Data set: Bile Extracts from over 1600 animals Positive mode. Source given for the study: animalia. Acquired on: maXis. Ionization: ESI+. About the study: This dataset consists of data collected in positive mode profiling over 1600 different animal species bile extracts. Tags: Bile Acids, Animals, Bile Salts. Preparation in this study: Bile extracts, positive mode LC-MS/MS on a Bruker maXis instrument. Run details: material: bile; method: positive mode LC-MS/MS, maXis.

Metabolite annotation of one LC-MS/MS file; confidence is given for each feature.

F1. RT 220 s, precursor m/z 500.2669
[126.0258,0.13]
[171.1188,0.19] "C13H15+"
[213.1279,0.26] "C15H17O+"
[229.1251,0.25]
[239.1448,0.18] "C17H19O+"
[277.1931,0.14]
[279.1779,0.14] "C17H27OS+"
[279.2107,0.24]
[303.2105,0.18] "C23H27+"
[321.2202,1.00] "C23H29O+"
[322.2241,0.25]
[339.2308,0.51] "C23H31O2+"
[340.2353,0.14]
[446.2318,0.16]
What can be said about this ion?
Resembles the [M+H]+ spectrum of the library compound (CC(CCC(=O)NCCS(=O)(=O)O)C1CCC2C3C(O)CC4CC(=O)CCC4(C)C3CC(O)C12C, m/z 514.2833); the precursor differs by -CH2. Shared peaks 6, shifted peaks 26. Likely C25H41NO7S, observed as [M+H]+. Treat the relationship as a lead only.

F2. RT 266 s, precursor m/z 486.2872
[126.0258,0.29]
[149.1357,0.18]
[173.1351,0.19]
[201.1578,0.19]
[213.1651,0.21] "C16H21+"
[215.1440,0.22] "C15H19O+"
[215.1835,0.21] "C13H27S+"
[283.2438,1.00]
[284.2440,0.18] "C17H34NS+"
[307.2449,0.43]
[325.2480,0.64]
[326.2526,0.28]
[450.2700,0.82] "C25H40NO4S+ loss of 2 H2O"
[451.2661,0.17]
Best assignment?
[M+H]+ of C25H43NO6S; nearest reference CC(CC(=O)NCCS(=O)(=O)O)C1CCC2C3C(O)CC4CC(O)CCC4(C)C3CCC12C, or a close isomer.

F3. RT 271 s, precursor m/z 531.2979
[126.0247,0.37]
[145.1052,0.44] "C8H17S+"
[169.1024,0.38] "C13H13+"
[183.1179,0.32] "C14H15+"
[197.1315,0.34] "C15H17+"
[201.1636,0.32] "C15H21+"
[225.1660,0.33]
[251.1800,1.00] "C19H23+"
[253.1968,0.63]
[279.2090,0.35] "C21H27+"
[361.2890,0.42]
[379.2957,1.00]
[397.3099,0.83]
[415.3218,0.39] "C24H47O3S+"
Which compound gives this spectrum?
Composition C27H47O8S+; not identified further. Class: Steroids and steroid derivatives. (p = 0.94)

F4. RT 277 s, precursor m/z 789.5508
[323.2340,0.08]
[341.2469,1.00] "C23H33O2+"
[342.2492,0.26]
[343.2556,0.04]
[359.2565,0.43] "C23H35O3+"
[360.2598,0.10]
Annotation?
Composition C46H77O10+; not identified further. Class: Steroids and steroid derivatives. (p = 1.00).
Candidates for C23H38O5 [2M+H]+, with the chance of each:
  Norcholic acid, CC(CC(=O)O)C1CCC2C3C(O)CC4CC(O)CCC4(C)C3CC(O)C12C 0.30
  Noravicholic acid, CC(CC(=O)O)C1C(O)CC2C3C(O)CC4CC(O)CCC4(C)C3CCC21C 0.15
  other 0.55

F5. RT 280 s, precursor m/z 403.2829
[131.0897,0.15]
[145.1059,0.16]
[159.1170,0.18] "C12H15+"
[171.1060,0.13]
[171.1187,0.14] "C13H15+"
[185.0964,1.00] "C13H13O+"
[186.1030,0.26]
[199.1500,0.19] "C15H19+"
[200.1562,0.12]
[213.1604,0.15]
[227.1797,0.19] "C17H23+"
[254.2050,0.17]
[385.2688,0.56]
[386.2740,0.12]
What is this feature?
Composition C25H39O4+; not identified further. Class: Steroids and steroid derivatives. (p = 0.92)

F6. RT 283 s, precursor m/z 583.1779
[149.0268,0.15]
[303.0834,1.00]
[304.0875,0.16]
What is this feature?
Composition C28H32NaO12+; not identified further. Class: Benzene and substituted derivatives. (p = 0.93)

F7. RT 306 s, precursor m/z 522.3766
[100.0794,0.55]
[115.0784,0.43]
[132.1053,0.66]
[199.1507,0.24] "C15H19+"
[209.1348,0.28] "C16H17+"
[213.1669,0.29] "C16H21+"
[214.1460,0.61] "C11H20NO3+"
[227.1449,0.28] "C16H19O+"
[289.1801,0.40] "C18H25O3+"
[319.2407,0.40]
[337.2522,0.73]
[338.2554,0.26]
[468.3452,1.00] "C30H46NO3+ loss of 3 H2O"
[469.3472,0.29]
Annotation?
Leucocholic acid, CC(C)CC(NC(=O)CCC(C)C1CCC2C3C(O)CC4CC(O)CCC4(C)C3CC(O)C12C)C(=O)O or a close isomer (C30H51NO6, [M+H]+). Class: Steroids and steroid derivatives. (p = 0.93).
Candidates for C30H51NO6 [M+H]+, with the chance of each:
  Leucocholic acid, CC(C)CC(NC(=O)CCC(C)C1CCC2C3C(O)CC4CC(O)CCC4(C)C3CC(O)C12C)C(=O)O 0.15
  Ile-CA, CCC(C)C(NC(=O)CCC(C)C1CCC2C3C(O)CC4CC(O)CCC4(C)C3CC(O)C12C)C(=O)O 0.05
  other 0.80

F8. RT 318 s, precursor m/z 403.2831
[157.1029,0.41] "C12H13+"
[183.1176,0.51] "C14H15+"
[197.1334,0.54] "C15H17+"
[199.1518,0.63]
[209.1355,0.73] "C16H17+"
[225.1661,0.47] "C17H21+"
[227.1451,0.70] "C16H19O+"
[235.1488,0.68]
[253.1608,0.60]
[317.2210,0.60]
[335.2362,1.00] "C24H31O+ loss of CH8O3"
[353.2453,0.70] "C24H33O2+ loss of CH6O2"
[367.2603,0.58]
[385.2731,0.44] "C25H37O3+ loss of H2O"
Annotation?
Level 3: related to the [M+H-2H2O]+ ion of 1beta-Hydroxycholic acid, CC(CCC(=O)O)C1CCC2C3C(O)CC4CC(O)CC(O)C4(C)C3CC(O)C12C, with +CH2 (+14.0157 Da). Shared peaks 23, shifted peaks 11. Ion formula C25H39O4+. The link is tentative.

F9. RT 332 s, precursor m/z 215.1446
[131.0889,0.40]
[142.0790,0.27]
[143.0874,0.24] "C11H11+ loss of C4H8O"
[145.1036,0.59] "C11H13+ loss of C4H6O"
[155.0878,0.55] "C12H11+ loss of C3H8O"
[156.0966,0.45]
[157.1035,0.36] "C12H13+ loss of C3H6O"
[158.0761,0.66]
[159.0831,0.41]
[167.0882,0.27] "C13H11+ loss of C2H8O"
[169.1040,0.24]
[173.0981,1.00] "C12H13O+ loss of C3H6"
[182.1115,0.29]
[186.1046,0.48]
What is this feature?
Composition C15H19O+; not identified further. (p = 1.00)

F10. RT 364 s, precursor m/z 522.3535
[104.1112,0.12]
[125.0018,0.04] "C2H6O4P+"
[184.0750,1.00]
[185.0779,0.06]
[303.0881,0.05]
[305.2081,0.11]
[522.3491,0.05]
Which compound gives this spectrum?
Composition C26H53NO7P+; not identified further. Class: Glycerophospholipids. (p = 1.00)

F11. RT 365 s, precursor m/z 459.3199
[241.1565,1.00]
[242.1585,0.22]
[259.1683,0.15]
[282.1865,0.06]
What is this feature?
Unassigned.

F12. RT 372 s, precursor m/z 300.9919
[165.9806,1.00] "C7H4NS2+"
[166.9857,0.22]
[183.9907,0.08]
[268.0145,0.04]
[300.9917,0.71] "precursor"
Which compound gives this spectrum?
C14H9N2S3+; most likely C14H8N2S3 as [M+H]+. No structure assigned. (p = 0.96).
Candidates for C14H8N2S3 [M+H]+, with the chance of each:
  2-(1,3-benzothiazol-2-ylsulfanyl)-1,3-benzothiazole, c1ccc2sc(Sc3nc4ccccc4s3)nc2c1 0.35
  1-isothiocyanato-4-(4-isothiocyanatophenyl)sulfanylbenzene, S=C=Nc1ccc(Sc2ccc(N=C=S)cc2)cc1 0.06
  other 0.59
